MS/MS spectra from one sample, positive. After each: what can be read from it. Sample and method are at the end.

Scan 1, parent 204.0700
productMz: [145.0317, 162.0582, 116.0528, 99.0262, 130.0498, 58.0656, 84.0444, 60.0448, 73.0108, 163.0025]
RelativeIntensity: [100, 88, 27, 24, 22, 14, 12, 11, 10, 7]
annotation: ["C6H9O2S+ (loss of C2H5NO)", "C6H12NO2S+ (loss of C2H2O)", "C5H10NS+ (loss of C3H4O3)", "C5H7S+ (loss of C3H7NO3)", "C5H8NO3+ (loss of C3H6S)", "C3H8N+ (loss of C5H6O3S)", "C4H6NO+ (loss of C4H8O2S)", "C2H6NO+ (loss of C6H8O2S)", "C3H5S+ (loss of C5H9NO3)", null]
Interpretation: C8H14NO3S+; most likely C8H13NO3S as [M+H]+. No structure assigned. Likely class: Carboxylic acids and derivatives. Observed at 2.3 min.
Candidates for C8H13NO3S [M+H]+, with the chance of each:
  3-acetyl-2-ethyl-1,3-thiazolidine-4-carboxylic acid, CCC1SCC(C(=O)O)N1C(C)=O, p=0.22
  N-acetyl-S-allylcysteine, C=CCSCC(NC(C)=O)C(=O)O, p=0.12
  not listed, p=0.66

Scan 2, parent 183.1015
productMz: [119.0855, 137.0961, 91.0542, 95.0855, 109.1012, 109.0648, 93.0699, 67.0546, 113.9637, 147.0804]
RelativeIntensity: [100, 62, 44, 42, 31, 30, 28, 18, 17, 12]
annotation: ["C9H11+ (loss of CH2O2 + H2O)", "C9H13O+ (loss of CH2O2)", "C7H7+ (loss of C3H8O3)", "C7H11+ (loss of C3H4O3)", "C8H13+ (loss of C2H2O3)", "C7H9O+ (loss of C3H6O2)", "C7H9+ (loss of C3H6O3)", "C5H7+ (loss of C5H8O3)", null, "C10H11O+ (loss of 2 H2O)"]
Interpretation: C10H15O3+; most likely C10H14O3 as [M+H]+. No structure assigned. Observed at 2.4 min.

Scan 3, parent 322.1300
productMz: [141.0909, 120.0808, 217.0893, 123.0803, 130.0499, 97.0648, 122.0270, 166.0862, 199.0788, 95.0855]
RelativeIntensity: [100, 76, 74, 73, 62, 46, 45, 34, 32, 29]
annotation: ["C8H13O2+ (loss of C5H11NO4S)", "C8H10N+", "C10H17O3S+ (loss of C3H7NO3)", "C8H11O+ (loss of C5H13NO5S)", "C5H8NO3+ (loss of C8H16O3S)", "C6H9O+", "C3H8NO2S+", "C9H12NO2+ (loss of C4H12O4S)", "C10H15O2S+ (loss of C3H9NO4)", "C7H11+"]
Interpretation: C13H24NO6S+; most likely C13H23NO6S as [M+H]+. No structure assigned. Observed at 2.4 min.

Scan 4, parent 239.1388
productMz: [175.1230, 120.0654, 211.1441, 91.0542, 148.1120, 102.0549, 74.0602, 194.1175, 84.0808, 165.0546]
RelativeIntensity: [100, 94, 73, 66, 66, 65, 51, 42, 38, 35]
annotation: ["C11H15N2+ (loss of CH2O2 + H2O)", "C4H10NO3+ (loss of C8H9N)", "C11H19N2O2+ (loss of CO)", "C7H7+ (loss of C5H12N2O3)", "C10H14N+ (loss of C2H5NO3)", "C4H8NO2+ (loss of C8H11NO)", "C3H8NO+ (loss of C9H11NO2)", "C11H16NO2+ (loss of CH3NO)", "C5H10N+ (loss of C7H9NO3)", "C9H9O3+ (loss of C3H10N2)"]
Interpretation: Tentative composition C12H19N2O3+. Observed at 2.3 min.

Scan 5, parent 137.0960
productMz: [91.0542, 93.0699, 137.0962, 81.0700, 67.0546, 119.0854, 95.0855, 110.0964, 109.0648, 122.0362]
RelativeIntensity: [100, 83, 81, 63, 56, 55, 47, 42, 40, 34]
annotation: ["C7H7+ (loss of C2H6O)", "C7H9+ (loss of C2H4O)", "C9H13O+ precursor", "C6H9+ (loss of C3H4O)", "C5H7+ (loss of C4H6O)", "C9H11+ (loss of H2O)", "C7H11+ (loss of C2H2O)", null, "C7H9O+ (loss of C2H4)", null]
Interpretation: The ion is C9H13O+. Co-elutes with scan 2, which gives this ion as a fragment: possibly formed in the source. Observed at 2.4 min.

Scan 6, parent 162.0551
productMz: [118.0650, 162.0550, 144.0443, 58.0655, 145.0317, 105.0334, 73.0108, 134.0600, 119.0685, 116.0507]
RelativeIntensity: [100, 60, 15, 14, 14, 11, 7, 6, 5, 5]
annotation: ["C8H8N+ (loss of CO2)", "C9H8NO2+ precursor", "C9H6NO+ (loss of H2O)", null, null, "C7H5O+ (loss of C2H3NO)", null, "C8H8NO+ (loss of CO)", null, null]
Interpretation: C9H8NO2+; most likely C9H7NO2 as [M+H]+. No structure assigned. Likely class: Indoles and derivatives. Observed at 2.3 min.

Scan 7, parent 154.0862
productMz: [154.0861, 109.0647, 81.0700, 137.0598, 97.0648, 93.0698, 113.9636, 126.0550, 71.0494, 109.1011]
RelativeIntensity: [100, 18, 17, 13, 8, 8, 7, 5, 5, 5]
annotation: ["C8H12NO2+ precursor", "C7H9O+ (loss of CH3NO)", "C6H9+ (loss of C2H3NO2)", "C8H9O2+ (loss of NH3)", "C6H9O+ (loss of C2H3NO)", "C7H9+ (loss of CH3NO2)", null, "C6H8NO2+ (loss of C2H4)", "C4H7O+ (loss of C4H5NO)", null]
Interpretation: The ion is C8H12NO2+. Observed at 2.3 min.

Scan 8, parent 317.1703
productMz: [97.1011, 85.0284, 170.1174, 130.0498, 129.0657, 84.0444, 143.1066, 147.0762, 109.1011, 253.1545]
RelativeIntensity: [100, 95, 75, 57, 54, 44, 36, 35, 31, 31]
annotation: ["C7H13+", "C4H5O2+", "C9H16NO2+ (loss of C5H9NO4)", "C5H8NO3+ (loss of C9H17NO3)", "C5H9N2O2+ (loss of C9H16O4)", "C4H6NO+", "C8H15O2+ (loss of C6H10N2O4)", "C5H11N2O3+ (loss of C9H14O3)", "C8H13+", "C13H21N2O3+ (loss of CH2O2 + H2O)"]
Interpretation: C14H25N2O6+; most likely C14H24N2O6 as [M+H]+. No structure assigned. Likely class: Carboxylic acids and derivatives. Observed at 2.3 min.

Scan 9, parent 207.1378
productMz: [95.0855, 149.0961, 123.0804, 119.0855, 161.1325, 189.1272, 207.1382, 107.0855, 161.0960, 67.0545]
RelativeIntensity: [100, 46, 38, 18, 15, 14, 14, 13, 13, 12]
annotation: ["C7H11+ (loss of C6H8O2)", "C10H13O+ (loss of C3H6O)", "C8H11O+ (loss of C5H8O)", "C9H11+ (loss of C4H8O2)", "C12H17+ (loss of CH2O2)", "C13H17O+ (loss of H2O)", "C13H19O2+ precursor", "C8H11+ (loss of C5H8O2)", "C11H13O+ (loss of C2H6O)", "C5H7+ (loss of C8H12O2)"]
Interpretation: The ion is C13H19O2+. Observed at 2.3 min.

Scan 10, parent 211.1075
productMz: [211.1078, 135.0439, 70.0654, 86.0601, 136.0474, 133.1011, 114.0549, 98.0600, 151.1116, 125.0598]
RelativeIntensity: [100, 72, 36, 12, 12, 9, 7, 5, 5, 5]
annotation: ["C10H15N2O3+ precursor", "C8H7O2+ (loss of C2H8N2O)", "C4H8N+ (loss of C6H7NO3)", "C4H8NO+ (loss of C6H7NO2)", null, null, "C5H8NO2+ (loss of C5H7NO)", "C5H8NO+ (loss of C5H7NO2)", null, "C7H9O2+ (loss of C3H6N2O)"]
Interpretation: C10H15N2O3+; most likely C10H14N2O3 as [M+H]+. No structure assigned. Likely class: Carboxylic acids and derivatives. Observed at 2.3 min.
Candidates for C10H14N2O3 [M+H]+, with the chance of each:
  Cyclic-Pro-hyp, O=C1C2CC(O)CN2C(=O)C2CCCN12, p=0.35
  not listed, p=0.65

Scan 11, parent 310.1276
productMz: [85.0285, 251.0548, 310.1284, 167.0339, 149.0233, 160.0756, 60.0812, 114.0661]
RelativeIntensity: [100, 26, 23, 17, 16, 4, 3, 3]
annotation: ["C4H5O2+", "C12H11O6+ (loss of C3H9N)", "C15H20NO6+ precursor", "C8H7O4+ (loss of C7H13NO2)", "C8H5O3+ (loss of C7H15NO3)", "C10H10NO+ (loss of C5H10O5)", null, null]
Interpretation: The ion is C15H20NO6+. Observed at 2.3 min.

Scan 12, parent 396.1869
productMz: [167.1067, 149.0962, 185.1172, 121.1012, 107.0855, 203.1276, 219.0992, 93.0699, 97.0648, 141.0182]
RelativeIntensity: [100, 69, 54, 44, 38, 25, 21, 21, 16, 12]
annotation: ["C10H15O2+", "C10H13O+", "C10H17O3+", "C9H13+", "C8H11+", "C10H19O4+ (loss of C6H11NO6)", null, "C7H9+", "C6H9O+", "C6H5O4+"]
Interpretation: C16H30NO10+; most likely C16H26O10 as [M+NH4]+. No structure assigned. Observed at 2.4 min.

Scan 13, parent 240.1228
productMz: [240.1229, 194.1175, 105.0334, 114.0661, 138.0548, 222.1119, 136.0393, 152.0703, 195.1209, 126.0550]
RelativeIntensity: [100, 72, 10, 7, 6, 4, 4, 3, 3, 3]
annotation: ["C12H18NO4+ precursor", "C11H16NO2+ (loss of CH2O2)", "C7H5O+ (loss of C5H13NO3)", null, "C7H8NO2+ (loss of C5H10O2)", "C12H16NO3+ (loss of H2O)", "C7H6NO2+ (loss of C5H12O2)", "C8H10NO2+ (loss of C4H8O2)", null, null]
Interpretation: C12H18NO4+; most likely C12H17NO4 as [M+H]+. No structure assigned. Likely class: Carboxylic acids and derivatives. Observed at 2.3 min.
Candidates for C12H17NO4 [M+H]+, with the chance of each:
  CC(C)CC(Nc1ccc(O)c(O)c1)C(=O)O (in silico), p=0.13
  2-(3,4-dihydroxyanilino)-2,3-dimethylbutanoic acid, CC(C)C(C)(Nc1ccc(O)c(O)c1)C(=O)O, p=0.03
  not listed, p=0.84

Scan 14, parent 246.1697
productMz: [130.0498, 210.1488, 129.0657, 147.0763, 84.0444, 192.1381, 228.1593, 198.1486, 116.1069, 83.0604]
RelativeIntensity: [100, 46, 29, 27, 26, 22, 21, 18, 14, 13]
annotation: ["C5H8NO3+ (loss of C7H16O)", "C12H20NO2+ (loss of 2 H2O)", null, null, "C4H6NO+ (loss of C8H18O3)", "C12H18NO+ (loss of 3 H2O)", "C12H22NO3+ (loss of H2O)", "C11H20NO2+ (loss of CH4O2)", "C6H14NO+ (loss of C6H10O3)", null]
Interpretation: The ion is C12H24NO4+. Observed at 2.3 min.

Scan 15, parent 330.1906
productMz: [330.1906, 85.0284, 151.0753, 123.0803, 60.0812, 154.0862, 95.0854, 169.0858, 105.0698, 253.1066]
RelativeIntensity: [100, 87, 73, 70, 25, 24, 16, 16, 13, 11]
annotation: ["C16H28NO6+ precursor", "C4H5O2+", "C9H11O2+ (loss of C7H17NO4)", "C8H11O+", "C3H10N+", "C8H12NO2+ (loss of C8H16O4)", "C7H11+", "C9H13O3+ (loss of C7H15NO3)", "C8H9+", "C13H17O5+ (loss of C3H11NO)"]
Interpretation: Level 3: CAR 9:2;O2 | C16H27NO6 | [M+H]+. Observed at 2.4 min.

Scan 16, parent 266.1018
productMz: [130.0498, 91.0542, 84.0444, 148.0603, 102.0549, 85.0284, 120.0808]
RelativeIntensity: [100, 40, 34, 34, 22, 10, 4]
annotation: ["C5H8NO3+ (loss of C8H8O2)", "C7H7+ benzyl/tropylium", "C4H6NO+ (loss of C9H10O4)", "C5H10NO4+ (piece *NC(CCC(=O)O)C(=O)O)", "C4H8NO2+ (loss of C9H8O3)", "C4H5O2+ (loss of C9H11NO3)", null]
Interpretation: Neutral formula C13H15NO5 ([M+H]+); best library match N-Phenylacetylglutamic acid, SMILES c1ccccc1CC(=O)NC(CCC(=O)O)C(=O)O. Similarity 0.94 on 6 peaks. Observed at 2.3 min.

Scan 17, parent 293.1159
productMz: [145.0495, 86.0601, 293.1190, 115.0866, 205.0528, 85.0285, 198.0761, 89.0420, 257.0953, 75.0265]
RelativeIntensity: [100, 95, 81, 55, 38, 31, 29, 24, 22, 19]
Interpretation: Unknown. Observed at 2.4 min.

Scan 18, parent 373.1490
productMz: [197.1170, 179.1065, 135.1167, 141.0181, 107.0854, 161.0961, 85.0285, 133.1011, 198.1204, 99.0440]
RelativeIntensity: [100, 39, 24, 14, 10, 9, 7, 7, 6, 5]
annotation: ["C11H17O3+ (loss of C6H8O6)", "C11H15O2+ (loss of C6H10O7)", "C10H15+", "C6H5O4+", "C8H11+", "C11H13O+", "C4H5O2+", "C10H13+", null, "C5H7O2+"]
Interpretation: C17H25O9+; most likely C17H24O9 as [M+H]+. No structure assigned. Observed at 2.4 min.
Candidates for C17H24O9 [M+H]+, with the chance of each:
  CC1(C)CC(OC2OC(C(=O)O)C(O)C(O)C2O)CC2(C)OC(=O)C=C12 (in silico), p=0.18
  not listed, p=0.82

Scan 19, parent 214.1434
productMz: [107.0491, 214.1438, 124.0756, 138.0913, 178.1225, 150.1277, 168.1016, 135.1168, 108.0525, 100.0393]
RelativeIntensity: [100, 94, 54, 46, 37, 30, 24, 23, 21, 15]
annotation: ["C7H7O+ (loss of C4H13NO2)", "C11H20NO3+ precursor", "C7H10NO+ (loss of C4H10O2)", "C8H12NO+ (loss of C3H8O2)", "C11H16NO+ (loss of 2 H2O)", "C10H16N+ (loss of CH2O2 + H2O)", "C9H14NO2+ (loss of C2H6O)", "C10H15+ (loss of CH5NO3)", null, "C4H6NO2+ (loss of C7H14O)"]
Interpretation: The ion is C11H20NO3+. Observed at 2.4 min.

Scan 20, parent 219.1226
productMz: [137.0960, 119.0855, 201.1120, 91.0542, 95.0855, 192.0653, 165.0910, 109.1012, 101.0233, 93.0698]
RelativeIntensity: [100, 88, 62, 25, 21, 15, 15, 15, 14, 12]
annotation: ["C9H13O+ (loss of CH6O4)", "C9H11+ (loss of CH8O5)", "C10H17O4+ (loss of H2O)", "C7H7+ (loss of C3H12O5)", "C7H11+ (loss of C3H8O5)", null, "C10H13O2+ (loss of 3 H2O)", "C8H13+ (loss of C2H6O5)", "C4H5O3+ (loss of C6H14O2)", "C7H9+ (loss of C3H10O5)"]
Interpretation: C10H19O5+; most likely C10H18O5 as [M+H]+. No structure assigned. Observed at 2.4 min.

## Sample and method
Organism: Homo sapiens
Instrument: Q Exactive
Preparation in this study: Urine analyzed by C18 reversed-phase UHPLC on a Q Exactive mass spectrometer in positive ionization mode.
Sample: clinical group: type 1 diabetes; method: C18 RP-UHPLC positive mode, Q Exactive; material: urine
Title: SEED Grants - - Urine
